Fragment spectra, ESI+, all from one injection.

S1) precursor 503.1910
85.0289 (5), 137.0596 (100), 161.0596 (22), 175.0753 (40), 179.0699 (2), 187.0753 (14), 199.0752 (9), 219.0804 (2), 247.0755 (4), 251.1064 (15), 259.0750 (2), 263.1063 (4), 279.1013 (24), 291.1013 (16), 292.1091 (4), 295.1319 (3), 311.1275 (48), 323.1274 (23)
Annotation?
The ion is C26H31O10+. Confidence 1.00. It comes off at 4.4 min.
Peak formulas, by exact mass: 323.1274 C20H19O4+ loss of C6H12O6; 311.1275 C19H19O4+ loss of C7H12O6; 291.1013 C19H15O3+; 279.1013 C18H15O3+; 263.1063 C18H15O2+; 251.1064 C17H15O2+; 199.0752 C13H11O2+; 187.0753 C12H11O2+; 175.0753 C11H11O2+; 161.0596 C10H9O2+; 137.0596 C8H9O2+; 85.0289 C4H5O2+

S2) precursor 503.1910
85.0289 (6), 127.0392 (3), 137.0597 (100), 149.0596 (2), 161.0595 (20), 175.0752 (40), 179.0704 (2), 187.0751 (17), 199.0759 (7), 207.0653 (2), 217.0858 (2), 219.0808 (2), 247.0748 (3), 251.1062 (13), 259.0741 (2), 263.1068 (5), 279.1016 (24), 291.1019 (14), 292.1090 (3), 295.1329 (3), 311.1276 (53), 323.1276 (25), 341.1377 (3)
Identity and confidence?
The ion is C26H31O10+. Confidence 1.00. It comes off at 4.4 min.
Peak formulas, by exact mass: 323.1276 C20H19O4+ loss of C6H12O6; 311.1276 C19H19O4+ loss of C7H12O6; 291.1019 C19H15O3+; 279.1016 C18H15O3+; 263.1068 C18H15O2+; 251.1062 C17H15O2+; 199.0759 C13H11O2+; 187.0751 C12H11O2+; 175.0752 C11H11O2+; 161.0595 C10H9O2+; 137.0597 C8H9O2+; 85.0289 C4H5O2+

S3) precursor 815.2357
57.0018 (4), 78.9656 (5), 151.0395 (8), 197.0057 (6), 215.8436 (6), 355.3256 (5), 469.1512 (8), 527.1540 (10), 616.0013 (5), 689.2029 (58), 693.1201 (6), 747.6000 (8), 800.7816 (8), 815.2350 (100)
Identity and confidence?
Not annotated. It comes off at 4.5 min.

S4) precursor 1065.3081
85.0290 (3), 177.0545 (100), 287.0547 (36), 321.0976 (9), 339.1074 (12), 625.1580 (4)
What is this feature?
Likely formula C48H56O27 ([M+H]+, ion C48H57O27+). Class: Flavonoids. Confidence 0.95. It comes off at 4.5 min.
Peak formulas, by exact mass: 339.1074 C16H19O8+; 321.0976 C16H17O7+; 287.0547 C15H11O6+; 177.0545 C10H9O3+

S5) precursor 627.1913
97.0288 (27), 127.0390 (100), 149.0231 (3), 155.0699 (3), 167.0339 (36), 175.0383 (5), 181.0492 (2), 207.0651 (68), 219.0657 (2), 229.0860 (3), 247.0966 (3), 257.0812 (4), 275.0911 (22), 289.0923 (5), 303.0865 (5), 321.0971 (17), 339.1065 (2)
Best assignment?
The ion is C28H35O16+. Class: Cinnamic acids and derivatives. Confidence 0.96. It comes off at 4.5 min.
Peak formulas, by exact mass: 321.0971 C16H17O7+; 303.0865 C16H15O6+; 289.0923 C12H17O8+; 275.0911 C15H15O5+; 257.0812 C15H13O4+; 207.0651 C11H11O4+; 175.0383 C10H7O3+; 167.0339 C8H7O4+; 127.0390 C6H7O3+; 97.0288 C5H5O2+

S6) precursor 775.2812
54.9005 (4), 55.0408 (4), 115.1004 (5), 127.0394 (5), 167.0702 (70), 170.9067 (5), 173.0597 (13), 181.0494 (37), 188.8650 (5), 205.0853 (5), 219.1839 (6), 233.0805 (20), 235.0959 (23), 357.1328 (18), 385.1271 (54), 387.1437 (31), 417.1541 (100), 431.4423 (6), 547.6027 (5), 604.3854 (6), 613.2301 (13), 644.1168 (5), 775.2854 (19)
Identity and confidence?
The ion is C38H47O17+. Class: Lignan glycosides. Confidence 0.97. It comes off at 4.6 min.
Peak formulas, by exact mass: 775.2854 precursor; 613.2301 C32H37O12+ loss of C6H10O5; 417.1541 C22H25O8+; 387.1437 C21H23O7+; 385.1271 C21H21O7+; 357.1328 C20H21O6+; 235.0959 C13H15O4+; 233.0805 C13H13O4+; 205.0853 C12H13O3+; 181.0494 C9H9O4+; 173.0597 C11H9O2+; 167.0702 C9H11O3+; 127.0394 C6H7O3+

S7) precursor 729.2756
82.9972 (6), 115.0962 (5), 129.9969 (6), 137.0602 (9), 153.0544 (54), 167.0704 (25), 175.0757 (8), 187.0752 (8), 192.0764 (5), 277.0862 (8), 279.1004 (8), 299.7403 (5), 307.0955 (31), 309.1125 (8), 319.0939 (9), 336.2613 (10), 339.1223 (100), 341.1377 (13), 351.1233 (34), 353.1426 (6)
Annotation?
The ion is C37H45O15+. Confidence 0.92. It comes off at 4.6 min.
Peak formulas, by exact mass: 351.1233 C21H19O5+; 341.1377 C20H21O5+; 339.1223 C20H19O5+; 309.1125 C19H17O4+; 307.0955 C19H15O4+; 279.1004 C18H15O3+; 277.0862 C18H13O3+; 187.0752 C12H11O2+; 175.0757 C11H11O2+; 167.0704 C9H11O3+; 153.0544 C8H9O3+; 137.0602 C8H9O2+; 82.9972 H3O5+

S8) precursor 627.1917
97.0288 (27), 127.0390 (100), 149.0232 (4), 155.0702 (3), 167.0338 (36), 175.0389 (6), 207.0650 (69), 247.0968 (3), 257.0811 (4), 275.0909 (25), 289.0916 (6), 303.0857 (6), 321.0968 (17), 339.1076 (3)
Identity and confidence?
Likely formula C28H34O16 ([M+H]+, ion C28H35O16+). Class: Cinnamic acids and derivatives. Confidence 0.86. It comes off at 4.6 min.
Possible structures for C28H34O16 [M+H]+ (probability): COc1cc(C=CC(=O)OCC2(O)COC(OCC3OC(Oc4c(C)occc4=O)C(O)C(O)C3O)C2O)cc(OC)c1O (in silico): 0.11; COc1cc(C=CC(=O)OCC2(O)COC(OC3C(Oc4c(C)occc4=O)OC(CO)C(O)C3O)C2O)cc(OC)c1O (in silico): 0.03; something else: 0.86
Peak formulas, by exact mass: 321.0968 C16H17O7+; 303.0857 C16H15O6+; 289.0916 C12H17O8+; 275.0909 C15H15O5+; 257.0811 C15H13O4+; 207.0650 C11H11O4+; 175.0389 C10H7O3+; 167.0338 C8H7O4+; 149.0232 C8H5O3+; 127.0390 C6H7O3+; 97.0288 C5H5O2+

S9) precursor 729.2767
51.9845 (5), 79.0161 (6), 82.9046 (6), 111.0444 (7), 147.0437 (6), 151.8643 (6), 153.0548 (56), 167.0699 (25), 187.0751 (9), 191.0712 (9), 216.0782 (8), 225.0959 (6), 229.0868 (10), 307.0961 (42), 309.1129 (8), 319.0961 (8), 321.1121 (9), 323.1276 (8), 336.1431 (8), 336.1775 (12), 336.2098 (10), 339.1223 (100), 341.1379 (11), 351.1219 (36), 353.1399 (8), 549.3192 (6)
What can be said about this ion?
The ion is C37H45O15+. Confidence 0.92. It comes off at 4.6 min.
Peak formulas, by exact mass: 353.1399 C21H21O5+; 351.1219 C21H19O5+; 341.1379 C20H21O5+; 339.1223 C20H19O5+; 336.2098 C23H28O2+•; 323.1276 C20H19O4+; 321.1121 C20H17O4+; 319.0961 C20H15O4+; 309.1129 C19H17O4+; 307.0961 C19H15O4+; 229.0868 C14H13O3+; 191.0712 C11H11O3+; 187.0751 C12H11O2+; 167.0699 C9H11O3+; 153.0548 C8H9O3+; 147.0437 C9H7O2+; 111.0444 C6H7O2+

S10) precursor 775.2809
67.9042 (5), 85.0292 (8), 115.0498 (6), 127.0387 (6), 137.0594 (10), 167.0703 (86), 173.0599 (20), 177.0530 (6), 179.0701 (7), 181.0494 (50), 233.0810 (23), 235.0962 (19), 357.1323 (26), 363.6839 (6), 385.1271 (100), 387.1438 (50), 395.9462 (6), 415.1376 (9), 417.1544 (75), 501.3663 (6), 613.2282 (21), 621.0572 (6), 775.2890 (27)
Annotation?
The ion is C38H47O17+. Class: Lignan glycosides. Confidence 0.97. It comes off at 4.7 min.
Peak formulas, by exact mass: 775.2890 precursor; 613.2282 C32H37O12+ loss of C6H10O5; 417.1544 C22H25O8+; 415.1376 C22H23O8+; 387.1438 C21H23O7+; 385.1271 C21H21O7+; 357.1323 C20H21O6+; 235.0962 C13H15O4+; 233.0810 C13H13O4+; 181.0494 C9H9O4+; 179.0701 C10H11O3+; 173.0599 C11H9O2+; 167.0703 C9H11O3+; 137.0594 C8H9O2+; 127.0387 C6H7O3+; 85.0292 C4H5O2+

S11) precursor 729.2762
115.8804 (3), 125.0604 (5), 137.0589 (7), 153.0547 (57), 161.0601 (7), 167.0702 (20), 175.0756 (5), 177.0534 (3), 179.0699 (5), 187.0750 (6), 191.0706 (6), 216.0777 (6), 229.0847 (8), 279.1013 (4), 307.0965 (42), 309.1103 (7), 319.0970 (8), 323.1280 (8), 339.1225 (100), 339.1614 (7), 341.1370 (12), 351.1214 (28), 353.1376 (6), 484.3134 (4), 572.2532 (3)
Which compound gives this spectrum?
The ion is C37H45O15+. Confidence 0.92. It comes off at 4.7 min.
Peak formulas, by exact mass: 353.1376 C21H21O5+; 351.1214 C21H19O5+; 341.1370 C20H21O5+; 339.1225 C20H19O5+; 323.1280 C20H19O4+; 319.0970 C20H15O4+; 307.0965 C19H15O4+; 279.1013 C18H15O3+; 191.0706 C11H11O3+; 187.0750 C12H11O2+; 179.0699 C10H11O3+; 175.0756 C11H11O2+; 167.0702 C9H11O3+; 161.0601 C10H9O2+; 153.0547 C8H9O3+; 137.0589 C8H9O2+; 125.0604 C7H9O2+

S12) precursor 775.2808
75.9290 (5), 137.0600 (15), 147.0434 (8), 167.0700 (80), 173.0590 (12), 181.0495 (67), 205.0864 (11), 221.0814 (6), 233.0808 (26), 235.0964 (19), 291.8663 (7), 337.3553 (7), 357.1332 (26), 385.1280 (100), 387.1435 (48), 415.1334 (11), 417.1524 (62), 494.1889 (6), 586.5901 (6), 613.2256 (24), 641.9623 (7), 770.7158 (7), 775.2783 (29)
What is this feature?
The ion is C38H47O17+. Class: Lignan glycosides. Confidence 0.97. It comes off at 4.7 min.
Peak formulas, by exact mass: 775.2783 precursor; 613.2256 C32H37O12+ loss of C6H10O5; 415.1334 C29H19O3+; 387.1435 C21H23O7+; 385.1280 C21H21O7+; 357.1332 C20H21O6+; 235.0964 C13H15O4+; 233.0808 C13H13O4+; 221.0814 C12H13O4+; 205.0864 C12H13O3+; 181.0495 C9H9O4+; 173.0590 C11H9O2+; 167.0700 C9H11O3+; 147.0434 C9H7O2+; 137.0600 C8H9O2+

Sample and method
Source: Psorothamnus spinosus
Instrument: Orbitrap Fusion
This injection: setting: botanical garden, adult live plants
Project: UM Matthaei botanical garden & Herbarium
